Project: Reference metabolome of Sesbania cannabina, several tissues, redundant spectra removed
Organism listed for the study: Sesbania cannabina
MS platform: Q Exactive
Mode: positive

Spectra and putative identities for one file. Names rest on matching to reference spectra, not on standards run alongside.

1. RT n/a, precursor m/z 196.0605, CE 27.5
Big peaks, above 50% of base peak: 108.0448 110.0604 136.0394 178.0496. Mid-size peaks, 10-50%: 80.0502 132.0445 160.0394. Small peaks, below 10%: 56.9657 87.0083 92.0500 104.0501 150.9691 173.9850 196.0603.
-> Likely formula C9H9NO4 ([M+H]+, ion C9H10NO4+). Estimated probability 0.95.
Assigned peaks: m/z 80.0502 C5H6N+ (loss of C4H4O4) | m/z 87.0083 C3H3O3+ (loss of C6H7NO) | m/z 92.0500 C6H6N+ (loss of C3H4O4) | m/z 104.0501 C7H6N+ (loss of C2H4O4) | m/z 108.0448 C6H6NO+ (loss of C3H4O3) | m/z 110.0604 C6H8NO+ (loss of C3H2O3) | m/z 132.0445 C8H6NO+ (loss of CH2O2 + H2O) | m/z 136.0394 C7H6NO2+ (loss of C2H4O2) | m/z 160.0394 C9H6NO2+ (loss of 2 H2O) | m/z 178.0496 C9H8NO3+ (loss of H2O) | m/z 196.0603 C9H10NO4+ (precursor)

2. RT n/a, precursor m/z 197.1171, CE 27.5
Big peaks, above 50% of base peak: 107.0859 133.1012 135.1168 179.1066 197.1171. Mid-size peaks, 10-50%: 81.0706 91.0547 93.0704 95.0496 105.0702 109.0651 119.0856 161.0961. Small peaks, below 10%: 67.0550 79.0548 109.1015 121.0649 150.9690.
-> C11H16O3, seen as [M+H]+. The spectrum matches Loliolide, CC1(C)CC(O)CC2(C)OC(=O)C=C12 (MSI level 2).
Assigned peaks: m/z 79.0548 C6H7+ (loss of C5H10O3) | m/z 81.0706 C6H9+ (loss of C5H8O3) | m/z 91.0547 C7H7+ (loss of C4H10O3) | m/z 93.0704 C7H9+ (loss of C4H8O3) | m/z 95.0496 C6H7O+ (loss of C5H10O2) | m/z 105.0702 C8H9+ (loss of C3H8O3) | m/z 107.0859 C8H11+ (loss of C3H6O3) | m/z 109.0651 C7H9O+ (loss of C4H8O2) | m/z 109.1015 C8H13+ (loss of C3H4O3) | m/z 119.0856 C9H11+ (loss of C2H6O3) | m/z 121.0649 C8H9O+ (loss of C3H8O2) | m/z 133.1012 C10H13+ (loss of CH2O2 + H2O) | m/z 135.1168 C10H15+ (loss of CH2O3) | m/z 161.0961 C11H13O+ (loss of 2 H2O) | m/z 179.1066 C11H15O2+ (loss of H2O) | m/z 197.1171 C11H17O3+ (precursor)

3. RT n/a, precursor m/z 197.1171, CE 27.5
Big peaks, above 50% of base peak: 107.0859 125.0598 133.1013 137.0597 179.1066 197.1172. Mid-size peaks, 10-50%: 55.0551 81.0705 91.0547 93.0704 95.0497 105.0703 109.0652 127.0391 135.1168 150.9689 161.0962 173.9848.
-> Likely formula C11H16O3 ([M+H]+, ion C11H17O3+). Estimated probability 0.77.
Assigned peaks: m/z 55.0551 C4H7+ (loss of C7H10O3) | m/z 81.0705 C6H9+ (loss of C5H8O3) | m/z 91.0547 C7H7+ (loss of C4H10O3) | m/z 93.0704 C7H9+ (loss of C4H8O3) | m/z 95.0497 C6H7O+ (loss of C5H10O2) | m/z 105.0703 C8H9+ (loss of C3H8O3) | m/z 107.0859 C8H11+ (loss of C3H6O3) | m/z 109.0652 C7H9O+ (loss of C4H8O2) | m/z 125.0598 C7H9O2+ (loss of C4H8O) | m/z 127.0391 C6H7O3+ (loss of C5H10) | m/z 133.1013 C10H13+ (loss of CH2O2 + H2O) | m/z 135.1168 C10H15+ (loss of CH2O3) | m/z 137.0597 C8H9O2+ (loss of C3H8O) | m/z 161.0962 C11H13O+ (loss of 2 H2O) | m/z 179.1066 C11H15O2+ (loss of H2O) | m/z 197.1172 C11H17O3+ (precursor)

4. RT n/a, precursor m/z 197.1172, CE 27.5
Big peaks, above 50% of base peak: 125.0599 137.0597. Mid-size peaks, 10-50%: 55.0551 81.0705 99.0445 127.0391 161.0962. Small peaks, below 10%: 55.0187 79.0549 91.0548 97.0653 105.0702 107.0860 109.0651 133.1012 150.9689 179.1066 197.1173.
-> The ion is C11H17O3+. Estimated probability 1.00.
Assigned peaks: m/z 55.0187 C3H3O+ (loss of C8H14O2) | m/z 55.0551 C4H7+ (loss of C7H10O3) | m/z 79.0549 C6H7+ (loss of C5H10O3) | m/z 81.0705 C6H9+ (loss of C5H8O3) | m/z 91.0548 C7H7+ (loss of C4H10O3) | m/z 97.0653 C6H9O+ (loss of C5H8O2) | m/z 99.0445 C5H7O2+ (loss of C6H10O) | m/z 105.0702 C8H9+ (loss of C3H8O3) | m/z 107.0860 C8H11+ (loss of C3H6O3) | m/z 109.0651 C7H9O+ (loss of C4H8O2) | m/z 125.0599 C7H9O2+ (loss of C4H8O) | m/z 127.0391 C6H7O3+ (loss of C5H10) | m/z 133.1012 C10H13+ (loss of CH2O2 + H2O) | m/z 137.0597 C8H9O2+ (loss of C3H8O) | m/z 161.0962 C11H13O+ (loss of 2 H2O) | m/z 179.1066 C11H15O2+ (loss of H2O) | m/z 197.1173 C11H17O3+ (precursor)

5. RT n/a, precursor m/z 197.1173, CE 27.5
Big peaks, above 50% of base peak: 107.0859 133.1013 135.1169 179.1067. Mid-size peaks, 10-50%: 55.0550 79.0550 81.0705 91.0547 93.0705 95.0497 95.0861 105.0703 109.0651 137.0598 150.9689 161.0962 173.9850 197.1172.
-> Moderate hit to Loliolide, CC1(C)CC(O)CC2(C)OC(=O)C=C12; C11H16O3 as [M+H]+. The formula is firmer than the structure.
Assigned peaks: m/z 79.0550 C6H7+ (loss of C5H10O3) | m/z 81.0705 C6H9+ (loss of C5H8O3) | m/z 91.0547 C7H7+ (loss of C4H10O3) | m/z 93.0705 C7H9+ (loss of C4H8O3) | m/z 95.0497 C6H7O+ (loss of C5H10O2) | m/z 95.0861 C7H11+ (loss of C4H6O3) | m/z 105.0703 C8H9+ (loss of C3H8O3) | m/z 107.0859 C8H11+ (loss of C3H6O3) | m/z 109.0651 C7H9O+ (loss of C4H8O2) | m/z 133.1013 C10H13+ (loss of CH2O2 + H2O) | m/z 135.1169 C10H15+ (loss of CH2O3) | m/z 137.0598 C8H9O2+ (loss of C3H8O) | m/z 161.0962 C11H13O+ (loss of 2 H2O) | m/z 179.1067 C11H15O2+ (loss of H2O) | m/z 197.1172 C11H17O3+ (precursor)

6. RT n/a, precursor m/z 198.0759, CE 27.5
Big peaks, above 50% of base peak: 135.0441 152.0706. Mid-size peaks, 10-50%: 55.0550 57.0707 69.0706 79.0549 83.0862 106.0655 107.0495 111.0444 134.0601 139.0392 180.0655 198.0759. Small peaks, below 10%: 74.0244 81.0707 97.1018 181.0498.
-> Likely formula C9H11NO4 ([M+H]+, ion C9H12NO4+). Estimated probability 0.94.
Assigned peaks: m/z 55.0550 C4H7+ (loss of C5H5NO4) | m/z 57.0707 C4H9+ (loss of C5H3NO4) | m/z 69.0706 C5H9+ (loss of C4H3NO4) | m/z 74.0244 C2H4NO2+ (loss of C7H8O2) | m/z 79.0549 C6H7+ (loss of C3H5NO4) | m/z 81.0707 C6H9+ (loss of C3H3NO4) | m/z 83.0862 C6H11+ (loss of C3HNO4) | m/z 106.0655 C7H8N+ (loss of C2H4O4) | m/z 107.0495 C7H7O+ (loss of C2H5NO3) | m/z 111.0444 C6H7O2+ (loss of C3H5NO2) | m/z 134.0601 C8H8NO+ (loss of CH2O2 + H2O) | m/z 135.0441 C8H7O2+ (loss of CH5NO2) | m/z 139.0392 C7H7O3+ (loss of C2H5NO) | m/z 152.0706 C8H10NO2+ (loss of CH2O2) | m/z 180.0655 C9H10NO3+ (loss of H2O) | m/z 181.0498 C9H9O4+ (loss of NH3) | m/z 198.0759 C9H12NO4+ (precursor)

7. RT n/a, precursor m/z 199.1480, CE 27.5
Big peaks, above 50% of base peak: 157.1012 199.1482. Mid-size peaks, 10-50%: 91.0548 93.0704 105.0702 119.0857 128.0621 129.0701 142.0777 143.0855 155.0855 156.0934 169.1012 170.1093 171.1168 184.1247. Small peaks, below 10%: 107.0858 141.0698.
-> The ion is C15H19+. Estimated probability 1.00.
Assigned peaks: m/z 91.0548 C7H7+ (loss of C8H12) | m/z 93.0704 C7H9+ (loss of C8H10) | m/z 105.0702 C8H9+ (loss of C7H10) | m/z 107.0858 C8H11+ (loss of C7H8) | m/z 119.0857 C9H11+ (loss of C6H8) | m/z 128.0621 C10H8+• | m/z 129.0701 C10H9+ (loss of C5H10) | m/z 141.0698 C11H9+ (loss of C4H10) | m/z 142.0777 C11H10+• | m/z 143.0855 C11H11+ (loss of C4H8) | m/z 155.0855 C12H11+ (loss of C3H8) | m/z 156.0934 C12H12+• | m/z 157.1012 C12H13+ (loss of C3H6) | m/z 169.1012 C13H13+ (loss of C2H6) | m/z 170.1093 C13H14+• | m/z 171.1168 C13H15+ (loss of C2H4) | m/z 184.1247 C14H16+• | m/z 199.1482 C15H19+ (precursor)

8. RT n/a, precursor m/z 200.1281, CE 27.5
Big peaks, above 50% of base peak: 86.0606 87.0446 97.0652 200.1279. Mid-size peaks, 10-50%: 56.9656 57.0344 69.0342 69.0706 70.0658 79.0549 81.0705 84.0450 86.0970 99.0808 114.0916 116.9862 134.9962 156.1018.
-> The ion is C10H18NO3+. Estimated probability 0.99.
Assigned peaks: m/z 57.0344 C3H5O+ (loss of C7H13NO2) | m/z 69.0342 C4H5O+ (loss of C6H13NO2) | m/z 69.0706 C5H9+ (loss of C5H9NO3) | m/z 70.0658 C4H8N+ (loss of C6H10O3) | m/z 79.0549 C6H7+ (loss of C4H11NO3) | m/z 81.0705 C6H9+ (loss of C4H9NO3) | m/z 84.0450 C4H6NO+ (loss of C6H12O2) | m/z 86.0606 C4H8NO+ (loss of C6H10O2) | m/z 86.0970 C5H12N+ (loss of C5H6O3) | m/z 87.0446 C4H7O2+ (loss of C6H11NO) | m/z 97.0652 C6H9O+ (loss of C4H9NO2) | m/z 99.0808 C6H11O+ (loss of C4H7NO2) | m/z 114.0916 C6H12NO+ (loss of C4H6O2) | m/z 156.1018 C8H14NO2+ (loss of C2H4O) | m/z 200.1279 C10H18NO3+ (precursor)

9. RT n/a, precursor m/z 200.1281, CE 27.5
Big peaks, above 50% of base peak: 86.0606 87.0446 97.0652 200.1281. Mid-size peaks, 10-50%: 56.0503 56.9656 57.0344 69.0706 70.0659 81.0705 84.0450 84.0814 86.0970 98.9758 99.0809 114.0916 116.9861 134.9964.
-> The ion is C10H18NO3+. Estimated probability 0.99.
Assigned peaks: m/z 56.0503 C3H6N+ (loss of C7H12O3) | m/z 57.0344 C3H5O+ (loss of C7H13NO2) | m/z 69.0706 C5H9+ (loss of C5H9NO3) | m/z 70.0659 C4H8N+ (loss of C6H10O3) | m/z 81.0705 C6H9+ (loss of C4H9NO3) | m/z 84.0450 C4H6NO+ (loss of C6H12O2) | m/z 84.0814 C5H10N+ (loss of C5H8O3) | m/z 86.0606 C4H8NO+ (loss of C6H10O2) | m/z 86.0970 C5H12N+ (loss of C5H6O3) | m/z 87.0446 C4H7O2+ (loss of C6H11NO) | m/z 97.0652 C6H9O+ (loss of C4H9NO2) | m/z 99.0809 C6H11O+ (loss of C4H7NO2) | m/z 114.0916 C6H12NO+ (loss of C4H6O2) | m/z 200.1281 C10H18NO3+ (precursor)

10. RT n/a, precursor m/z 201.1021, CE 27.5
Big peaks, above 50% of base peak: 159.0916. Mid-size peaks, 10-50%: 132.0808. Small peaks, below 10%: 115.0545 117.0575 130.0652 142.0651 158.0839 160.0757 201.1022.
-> The ion is C12H13N2O+. Estimated probability 0.99.
Assigned peaks: m/z 130.0652 C9H8N+ (loss of C3H5NO) | m/z 132.0808 C9H10N+ (loss of C3H3NO) | m/z 142.0651 C10H8N+ (loss of C2H5NO) | m/z 159.0916 C10H11N2+ (loss of C2H2O) | m/z 160.0757 C10H10NO+ (loss of C2H3N) | m/z 201.1022 C12H13N2O+ (precursor)

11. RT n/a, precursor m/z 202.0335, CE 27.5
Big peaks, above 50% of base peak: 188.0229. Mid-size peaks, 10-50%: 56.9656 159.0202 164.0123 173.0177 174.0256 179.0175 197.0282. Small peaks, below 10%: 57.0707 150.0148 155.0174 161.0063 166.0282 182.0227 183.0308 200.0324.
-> No annotation.

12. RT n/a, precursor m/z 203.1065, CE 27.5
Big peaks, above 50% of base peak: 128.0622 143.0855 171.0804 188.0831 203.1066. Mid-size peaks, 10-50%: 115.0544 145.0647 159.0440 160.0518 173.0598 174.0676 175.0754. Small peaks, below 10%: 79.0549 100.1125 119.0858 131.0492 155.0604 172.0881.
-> The ion is C13H15O2+. Estimated probability 1.00.
Assigned peaks: m/z 79.0549 C6H7+ (loss of C7H8O2) | m/z 115.0544 C9H7+ (loss of C4H8O2) | m/z 119.0858 C9H11+ (loss of C4H4O2) | m/z 128.0622 C10H8+• | m/z 131.0492 C9H7O+ (loss of C4H8O) | m/z 143.0855 C11H11+ (loss of C2H4O2) | m/z 145.0647 C10H9O+ (loss of C3H6O) | m/z 159.0440 C10H7O2+ (loss of C3H8) | m/z 160.0518 C10H8O2+• | m/z 171.0804 C12H11O+ (loss of CH4O) | m/z 173.0598 C11H9O2+ (loss of C2H6) | m/z 174.0676 C11H10O2+• | m/z 175.0754 C11H11O2+ (loss of C2H4) | m/z 188.0831 C12H12O2+• | m/z 203.1066 C13H15O2+ (precursor)
